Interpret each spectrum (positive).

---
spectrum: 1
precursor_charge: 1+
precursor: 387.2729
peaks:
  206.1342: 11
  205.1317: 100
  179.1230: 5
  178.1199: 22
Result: Ion formula C20H36N4NaO2+; adduct and structure open. Retention 216 s.
Annotated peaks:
- 205.1317 = C10H18N2NaO+
- 178.1199 = C9H17NNaO+

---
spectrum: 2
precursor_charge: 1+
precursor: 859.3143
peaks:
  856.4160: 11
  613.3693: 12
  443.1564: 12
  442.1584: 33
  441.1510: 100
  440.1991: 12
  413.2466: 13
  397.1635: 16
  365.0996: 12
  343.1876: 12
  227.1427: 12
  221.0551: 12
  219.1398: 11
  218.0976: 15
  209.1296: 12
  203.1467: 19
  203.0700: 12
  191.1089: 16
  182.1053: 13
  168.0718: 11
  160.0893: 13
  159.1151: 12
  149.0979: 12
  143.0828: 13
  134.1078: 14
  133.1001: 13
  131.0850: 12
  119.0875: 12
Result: Ion formula C44H52NaO16+; adduct and structure open. Another ion of the same compound would help confirm this. Retention 231 s.
Annotated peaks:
- 343.1876 = C19H28NaO4+
- 227.1427 = C16H19O+
- 203.0700 = C12H11O3+
- 133.1001 = C10H13+
- 131.0850 = C10H11+

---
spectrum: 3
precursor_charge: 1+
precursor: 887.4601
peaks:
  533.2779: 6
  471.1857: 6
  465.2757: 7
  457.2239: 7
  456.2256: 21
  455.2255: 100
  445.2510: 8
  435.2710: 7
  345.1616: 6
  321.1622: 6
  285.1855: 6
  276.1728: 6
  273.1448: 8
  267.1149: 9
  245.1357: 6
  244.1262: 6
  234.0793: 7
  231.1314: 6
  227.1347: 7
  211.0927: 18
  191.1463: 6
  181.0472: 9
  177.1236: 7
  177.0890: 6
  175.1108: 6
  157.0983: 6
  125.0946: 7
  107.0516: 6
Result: Tentative composition C42H72NaO18+. Retention 262 s.
Annotated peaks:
- 533.2779 = C22H45O14+
- 457.2239 = C26H33O7+
- 285.1855 = C19H25O2+
- 273.1448 = C15H22NaO3+
- 245.1357 = C10H22NaO5+
- 211.0927 = C9H16NaO4+
- 181.0472 = C7H10NaO4+
- 177.0890 = C9H14NaO2+
- 175.1108 = C12H15O+
- 125.0946 = C6H14NaO+

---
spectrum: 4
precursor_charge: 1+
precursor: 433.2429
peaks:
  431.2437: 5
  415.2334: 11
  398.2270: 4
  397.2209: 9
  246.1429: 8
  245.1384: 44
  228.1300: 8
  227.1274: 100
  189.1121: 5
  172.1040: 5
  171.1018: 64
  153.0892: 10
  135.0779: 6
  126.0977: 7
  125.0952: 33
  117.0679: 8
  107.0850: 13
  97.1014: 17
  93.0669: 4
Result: Tentative composition C21H37O9+. Retention 264 s.
Annotated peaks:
- 415.2334 = C21H35O8+ (loss of H2O)
- 397.2209 = C21H33O7+ (loss of 2 H2O)
- 245.1384 = C12H21O5+
- 227.1274 = C12H19O4+
- 189.1121 = C9H17O4+
- 171.1018 = C9H15O3+
- 125.0952 = C8H13O+
- 107.0850 = C8H11+
- 97.1014 = C7H13+

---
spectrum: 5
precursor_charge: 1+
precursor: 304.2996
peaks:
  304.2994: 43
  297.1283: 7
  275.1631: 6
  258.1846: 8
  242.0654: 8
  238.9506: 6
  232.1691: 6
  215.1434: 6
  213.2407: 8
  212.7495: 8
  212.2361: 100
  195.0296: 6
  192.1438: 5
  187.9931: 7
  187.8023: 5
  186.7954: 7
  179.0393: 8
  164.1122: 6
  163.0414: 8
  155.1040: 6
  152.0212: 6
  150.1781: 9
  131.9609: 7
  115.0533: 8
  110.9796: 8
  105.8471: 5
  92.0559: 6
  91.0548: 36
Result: Ion formula C21H38N+; adduct and structure open. Class: Benzene and substituted derivatives. Retention 323 s.
Annotated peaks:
- 304.2994 = precursor
- 212.2361 = C14H30N+ (loss of C7H8)
- 91.0548 = C7H7+

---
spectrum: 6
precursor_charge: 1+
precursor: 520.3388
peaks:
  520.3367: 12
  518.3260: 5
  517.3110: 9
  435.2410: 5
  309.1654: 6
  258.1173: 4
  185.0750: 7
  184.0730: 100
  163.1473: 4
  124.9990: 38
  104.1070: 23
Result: LPC 18:2, C26H50NO7P, [M+H]+; lysophosphatidylcholine by its class-specific fragments. Retention 327 s.
Annotated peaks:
- 520.3367 = precursor
- 184.0730 = C5H15NO4P+
- 163.1473 = C12H19+
- 124.9990 = C2H6O4P+
- 104.1070 = C5H14NO+

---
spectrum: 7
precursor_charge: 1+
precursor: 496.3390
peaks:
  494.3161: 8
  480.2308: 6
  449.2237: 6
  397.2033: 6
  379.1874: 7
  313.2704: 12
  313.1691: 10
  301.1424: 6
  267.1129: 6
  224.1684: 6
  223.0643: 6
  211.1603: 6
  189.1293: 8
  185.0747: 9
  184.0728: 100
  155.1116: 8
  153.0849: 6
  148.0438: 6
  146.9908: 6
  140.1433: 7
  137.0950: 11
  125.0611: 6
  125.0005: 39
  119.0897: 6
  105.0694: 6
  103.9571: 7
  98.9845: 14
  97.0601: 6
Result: Ion formula C24H51NO7P+; adduct and structure open. Class: Glycerophospholipids. Retention 331 s.
Annotated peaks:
- 301.1424 = C11H26O7P+
- 267.1129 = C14H20O3P+
- 184.0728 = C5H15NO4P+
- 140.1433 = C9H18N+
- 137.0950 = C9H13O+
- 125.0005 = C2H6O4P+
- 105.0694 = C8H9+
- 98.9845 = H4O4P+

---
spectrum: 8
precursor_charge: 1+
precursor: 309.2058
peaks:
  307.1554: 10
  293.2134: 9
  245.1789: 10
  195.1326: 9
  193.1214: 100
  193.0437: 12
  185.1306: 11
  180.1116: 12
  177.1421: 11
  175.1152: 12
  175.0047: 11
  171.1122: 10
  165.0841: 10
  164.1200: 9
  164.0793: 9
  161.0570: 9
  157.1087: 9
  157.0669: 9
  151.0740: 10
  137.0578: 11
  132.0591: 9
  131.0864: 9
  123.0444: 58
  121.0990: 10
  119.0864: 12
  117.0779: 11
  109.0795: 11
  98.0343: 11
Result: Ion formula C18H29O4+; adduct and structure open. Retention 336 s.
Annotated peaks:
- 193.1214 = C12H17O2+
- 131.0864 = C10H11+
- 123.0444 = C7H7O2+
- 119.0864 = C9H11+
Candidates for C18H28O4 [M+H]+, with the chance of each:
- CCC(C)(C)C(=O)OC12CC3CC(C)(CC(C)(C1)OC3=O)C2, p=19%
- CCC(C)(C)C(=O)OC12CC3(C)CC(CC(C)(C3)C1)OC2=O, p=8%
- CCC(C)(C)C(=O)OC12CC3(C)CC(CC(C)(C3)C1)C(=O)O2, p=5%
- CCC(C)(C)C(=O)OC12CC3CC(C)(C1)CC(C)(C2)C(=O)O3, p=5%
- none of these, p=63%

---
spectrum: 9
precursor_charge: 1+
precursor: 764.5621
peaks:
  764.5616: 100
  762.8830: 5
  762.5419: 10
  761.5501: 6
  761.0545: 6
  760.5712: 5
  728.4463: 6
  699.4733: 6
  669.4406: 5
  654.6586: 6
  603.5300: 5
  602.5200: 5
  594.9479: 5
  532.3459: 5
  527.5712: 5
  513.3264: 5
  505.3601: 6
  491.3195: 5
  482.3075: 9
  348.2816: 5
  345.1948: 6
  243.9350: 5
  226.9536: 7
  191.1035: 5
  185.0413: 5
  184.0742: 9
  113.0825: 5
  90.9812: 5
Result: ether phosphatidylcholine; PC O-36:6; C44H78NO7P; [M+H]+. Retention 519 s.
Annotated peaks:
- 764.5616 = precursor
- 345.1948 = C20H27NO4+•
- 184.0742 = C5H15NO4P+

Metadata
Species named by the depositors: Homo sapiens
Instrument: maXis
Preparation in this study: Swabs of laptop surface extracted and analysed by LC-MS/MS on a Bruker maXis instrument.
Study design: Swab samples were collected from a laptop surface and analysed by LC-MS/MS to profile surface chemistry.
Material: laptop surface swab
Setting: laptop surface
Project: laptop v3
